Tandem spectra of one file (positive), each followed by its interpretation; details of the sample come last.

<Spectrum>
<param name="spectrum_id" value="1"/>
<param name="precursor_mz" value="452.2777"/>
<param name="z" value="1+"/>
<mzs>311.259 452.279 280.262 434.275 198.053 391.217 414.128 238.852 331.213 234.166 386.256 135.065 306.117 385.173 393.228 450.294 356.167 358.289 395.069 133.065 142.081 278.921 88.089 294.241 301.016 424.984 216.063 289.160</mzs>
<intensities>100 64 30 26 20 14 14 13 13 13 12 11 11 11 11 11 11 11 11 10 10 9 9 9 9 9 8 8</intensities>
<assignment>"C19H35O3+" "precursor" "C18H34NO+" "" "" "" "" "" "" "" "" "C5H11O4+" "" "" "" "" "" "" "" "C9H9O+" "" "" "" "C18H32NO2+" "" "" "" ""</assignment>
</Spectrum>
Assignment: Level 3: LPE 16:1 | C21H42NO7P | [M+H]+. Retention time: 4.1 min.

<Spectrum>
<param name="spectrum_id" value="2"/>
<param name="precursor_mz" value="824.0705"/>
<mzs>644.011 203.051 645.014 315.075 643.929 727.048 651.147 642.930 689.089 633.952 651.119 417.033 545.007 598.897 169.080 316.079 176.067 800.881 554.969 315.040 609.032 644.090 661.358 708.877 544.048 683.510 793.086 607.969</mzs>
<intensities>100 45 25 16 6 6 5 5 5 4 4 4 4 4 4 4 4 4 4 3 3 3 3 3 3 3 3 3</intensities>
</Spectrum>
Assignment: Not annotated. Retention time: 0.5 min.

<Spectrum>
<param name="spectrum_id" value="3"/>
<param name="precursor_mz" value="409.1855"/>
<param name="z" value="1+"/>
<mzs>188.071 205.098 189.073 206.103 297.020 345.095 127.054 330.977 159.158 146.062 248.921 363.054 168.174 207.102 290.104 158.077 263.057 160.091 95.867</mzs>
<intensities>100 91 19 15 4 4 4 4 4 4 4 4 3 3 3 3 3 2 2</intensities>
<assignment>"C11H10NO2+" "C11H13N2O2+" "" "" "" "" "" "" "" "" "" "" "" "" "" "" "" "" ""</assignment>
</Spectrum>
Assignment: Ion formula C22H25N4O4+; adduct and structure open. Likely class: Indoles and derivatives. Retention time: 1.4 min.

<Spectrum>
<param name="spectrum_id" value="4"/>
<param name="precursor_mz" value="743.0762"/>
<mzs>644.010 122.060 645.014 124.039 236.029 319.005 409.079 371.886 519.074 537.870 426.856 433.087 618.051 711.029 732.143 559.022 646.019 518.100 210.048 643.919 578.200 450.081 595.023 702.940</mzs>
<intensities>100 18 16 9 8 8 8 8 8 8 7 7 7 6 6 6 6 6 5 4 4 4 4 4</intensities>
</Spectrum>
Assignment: Not annotated. Retention time: 0.7 min.

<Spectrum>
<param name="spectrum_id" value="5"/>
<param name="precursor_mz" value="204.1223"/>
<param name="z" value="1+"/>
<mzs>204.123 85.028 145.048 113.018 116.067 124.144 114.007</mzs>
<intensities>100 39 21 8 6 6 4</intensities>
<assignment>"precursor" "C4H5O2+" "C6H9O4+ loss of C3H9N" "" "" "" ""</assignment>
</Spectrum>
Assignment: Ion formula C9H18NO4+; adduct and structure open. Retention time: 0.3 min.

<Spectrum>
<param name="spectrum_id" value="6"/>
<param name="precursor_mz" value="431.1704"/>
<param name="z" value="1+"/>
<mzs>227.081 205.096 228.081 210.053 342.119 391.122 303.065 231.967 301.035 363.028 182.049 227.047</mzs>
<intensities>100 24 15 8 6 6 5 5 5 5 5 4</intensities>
<assignment>"" "" "C17H10N+" "" "" "" "C19H11O4+" "" "" "" "" ""</assignment>
</Spectrum>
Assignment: Ion formula C22H24N4NaO4+; adduct and structure open. Retention time: 1.4 min.

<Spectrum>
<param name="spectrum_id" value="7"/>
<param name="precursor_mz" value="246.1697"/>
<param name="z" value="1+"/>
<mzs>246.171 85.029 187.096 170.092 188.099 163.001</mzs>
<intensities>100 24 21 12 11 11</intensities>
<assignment>"precursor" "C4H5O2+" "C9H15O4+ loss of C3H9N" "" "" ""</assignment>
</Spectrum>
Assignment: Ion formula C12H24NO4+; adduct and structure open. Retention time: 2.1 min.

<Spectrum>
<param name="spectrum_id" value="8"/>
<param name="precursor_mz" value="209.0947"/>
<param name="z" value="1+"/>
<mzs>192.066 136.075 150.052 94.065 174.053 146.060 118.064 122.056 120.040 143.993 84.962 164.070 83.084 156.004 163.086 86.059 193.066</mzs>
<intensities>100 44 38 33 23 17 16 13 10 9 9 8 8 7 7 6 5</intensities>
<assignment>"C10H10NO3+ loss of NH3" "C8H10NO+ from *CC(=O)c1ccccc1N" "" "C6H8N+ from *c1ccccc1N" "C10H8NO2+ loss of H2O + NH3" "C9H8NO+ loss of CH5NO2" "C8H8N+ loss of C2H5NO3" "" "" "" "" "C9H10NO2+ loss of CH3NO" "C6H11+" "" "C9H11N2O+ loss of CH2O2" "C4H8NO+" ""</assignment>
</Spectrum>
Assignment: Kynurenine, Nc1ccccc1C(=O)CC(N)C(=O)O; C10H12N2O3, [M+H]+. No standard was run. Likely class: Organooxygen compounds. Retention time: 0.6 min.
Possible structures for C10H12N2O3 [M+H]+ (probability): Kynurenine, Nc1ccccc1C(=O)CC(N)C(=O)O, p=0.95; something else, p=0.05

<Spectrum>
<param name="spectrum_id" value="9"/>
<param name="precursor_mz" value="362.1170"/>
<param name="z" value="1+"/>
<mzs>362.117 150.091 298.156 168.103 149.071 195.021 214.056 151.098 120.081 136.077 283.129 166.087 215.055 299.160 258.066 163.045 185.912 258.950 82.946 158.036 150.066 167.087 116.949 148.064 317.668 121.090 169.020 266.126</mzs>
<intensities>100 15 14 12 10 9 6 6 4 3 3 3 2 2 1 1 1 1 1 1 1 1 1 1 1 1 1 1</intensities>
<assignment>"precursor" "C9H12NO+ from *Cc1ncc(C)c(OC)c1C" "C17H20N3O2+ loss of O2S" "" "C8H9N2O+ from *c1nc2ccc(OC)cc2[nH]1" "" "" "" "C8H10N+" "C8H10NO+ from *c1ncc(C)c(OC)c1C" "" "" "" "" "" "" "" "" "" "" "C7H8N3O+" "C10H15S+" "" "" "" "" "" "C16H16N3O+ loss of CH4O3S"</assignment>
</Spectrum>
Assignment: Omeprazole sulfone, COc1ccc2nc(S(=O)(=O)Cc3ncc(C)c(OC)c3C)[nH]c2c1; C17H19N3O4S, [M+H]+. No standard was run. Likely class: Benzimidazoles. Retention time: 3.0 min.
Possible structures for C17H19N3O4S [M+H]+ (probability): Omeprazole sulfone, COc1ccc2nc(S(=O)(=O)Cc3ncc(C)c(OC)c3C)[nH]c2c1, p=0.93; something else, p=0.07

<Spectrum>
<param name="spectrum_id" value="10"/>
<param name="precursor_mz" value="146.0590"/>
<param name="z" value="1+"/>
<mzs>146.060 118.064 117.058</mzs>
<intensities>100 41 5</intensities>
<assignment>"precursor" "C8H8N+ loss of CO" ""</assignment>
</Spectrum>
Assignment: Ion formula C9H8NO+; adduct and structure open. Retention time: 1.3 min.

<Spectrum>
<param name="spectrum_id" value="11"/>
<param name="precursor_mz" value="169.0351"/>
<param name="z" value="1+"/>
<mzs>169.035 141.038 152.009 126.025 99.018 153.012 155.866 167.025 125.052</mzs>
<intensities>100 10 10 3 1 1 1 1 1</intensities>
<assignment>"precursor" "C4H5N4O2+ loss of CO" "" "" "C3H3N2O2+ loss of C2H2N2O" "" "" "" ""</assignment>
</Spectrum>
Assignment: Ion formula C5H5N4O3+; adduct and structure open. Likely class: Imidazopyrimidines. Retention time: 0.3 min.

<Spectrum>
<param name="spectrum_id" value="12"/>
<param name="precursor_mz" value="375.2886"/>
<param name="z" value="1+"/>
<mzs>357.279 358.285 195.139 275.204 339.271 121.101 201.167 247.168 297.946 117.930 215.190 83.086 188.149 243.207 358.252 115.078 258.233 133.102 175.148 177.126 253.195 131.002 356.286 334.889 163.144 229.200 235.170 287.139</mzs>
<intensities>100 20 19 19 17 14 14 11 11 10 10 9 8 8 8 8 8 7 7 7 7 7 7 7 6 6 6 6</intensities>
<assignment>"C24H37O2+ loss of H2O" "" "C12H19O2+" "" "" "C9H13+" "" "C16H23O2+" "" "" "" "C6H11+" "" "C18H27+" "" "" "" "C10H13+" "C13H19+" "C12H17O+" "" "" "" "" "" "" "C15H23O2+" ""</assignment>
</Spectrum>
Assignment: Ion formula C24H39O3+; adduct and structure open. Likely class: Steroids and steroid derivatives. Retention time: 4.1 min.

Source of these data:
Source: Homo sapiens
Instrument: maXis
Dataset: DrugMetabolism
Tags: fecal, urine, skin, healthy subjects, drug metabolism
